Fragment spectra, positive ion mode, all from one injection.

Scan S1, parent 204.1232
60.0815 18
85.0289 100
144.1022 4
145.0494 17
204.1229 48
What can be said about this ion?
Ion formula C9H18NO4+; adduct and structure open. Likely class: Carboxylic acids and derivatives. Elutes at 0.4 min.
Annotated peaks: 60.0815: C3H10N+ | 85.0289: C4H5O2+ | 144.1022: C7H14NO2+ loss of C2H4O2 | 145.0494: C6H9O4+ loss of C3H9N | 204.1229: C9H18NO4+ (precursor)

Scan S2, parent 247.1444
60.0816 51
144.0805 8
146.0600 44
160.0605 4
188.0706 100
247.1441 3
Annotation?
C14H18N2O2, seen as [M+H]+. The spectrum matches Hypaphorine, [N+](C)(C)(C)C(Cc1c[nH]c2ccccc12)C(=O)[O-] (MSI level 2). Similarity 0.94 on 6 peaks. Elutes at 1.2 min.
Annotated peaks: 60.0816: C3H10N+ protonated trimethylamine | 144.0805: C10H10N+ | 146.0600: C9H8NO+ | 188.0706: C11H10NO2+ loss of C3H9N | 247.1441: C14H19N2O2+ (precursor)

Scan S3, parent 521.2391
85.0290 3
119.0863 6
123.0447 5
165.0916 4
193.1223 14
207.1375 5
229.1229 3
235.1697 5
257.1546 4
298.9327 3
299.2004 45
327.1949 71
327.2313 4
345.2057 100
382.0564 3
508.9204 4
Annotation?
Likely formula C27H36O10 ([M+H]+, ion C27H37O10+). Elutes at 4.7 min.
Annotated peaks: 119.0863: C9H11+ | 123.0447: C7H7O2+ | 193.1223: C12H17O2+ | 207.1375: C13H19O2+ | 235.1697: C15H23O2+ | 257.1546: C17H21O2+ | 299.2004: C20H27O2+ | 327.1949: C21H27O3+ | 327.2313: C22H31O2+ | 345.2057: C21H29O4+
Structure candidates for C27H36O10 [M+H]+, most likely first: CCCCCc1cc(O)c2c(c1)OC(C)(C)C1CCC(C(=O)OC3OC(C(=O)O)C(O)C(O)C3O)=CC21 (0.42) | CCCCCc1cc(OC2OC(C(=O)O)C(O)C(O)C2O)c2c(c1)OC(C)(C)C1CCC(C(=O)O)=CC21 (0.05) | other (0.53)

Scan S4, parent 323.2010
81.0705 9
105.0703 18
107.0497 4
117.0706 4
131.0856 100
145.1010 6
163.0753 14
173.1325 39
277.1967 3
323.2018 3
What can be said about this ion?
Ion formula C22H27O2+; adduct and structure open. Elutes at 5.0 min.
Annotated peaks: 81.0705: C6H9+ | 105.0703: C8H9+ | 131.0856: C10H11+ | 145.1010: C11H13+ | 163.0753: C10H11O2+ | 173.1325: C13H17+ | 323.2018: C22H27O2+ (precursor)

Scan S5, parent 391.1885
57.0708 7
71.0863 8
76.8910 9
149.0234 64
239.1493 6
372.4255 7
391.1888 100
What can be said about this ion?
Likely formula C23H28O4 ([M+Na]+, ion C23H28NaO4+). Another ion of the same compound would help confirm this. Elutes at 5.0 min.
Annotated peaks: 57.0708: C4H9+ | 71.0863: C5H11+ | 149.0234: C8H5O3+ | 391.1888: C23H28NaO4+ (precursor)

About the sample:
Organism: Homo sapiens
Instrument: Q Exactive
Extract: methanol-water (1:1)
Material: blood plasma
Treatment: anti-inflammatory diet
Clinical group: rheumatoid arthritis
Time: visit T1
Method: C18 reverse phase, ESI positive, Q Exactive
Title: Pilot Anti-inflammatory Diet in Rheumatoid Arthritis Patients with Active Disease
Tags: rheumatoid arthritis, diet
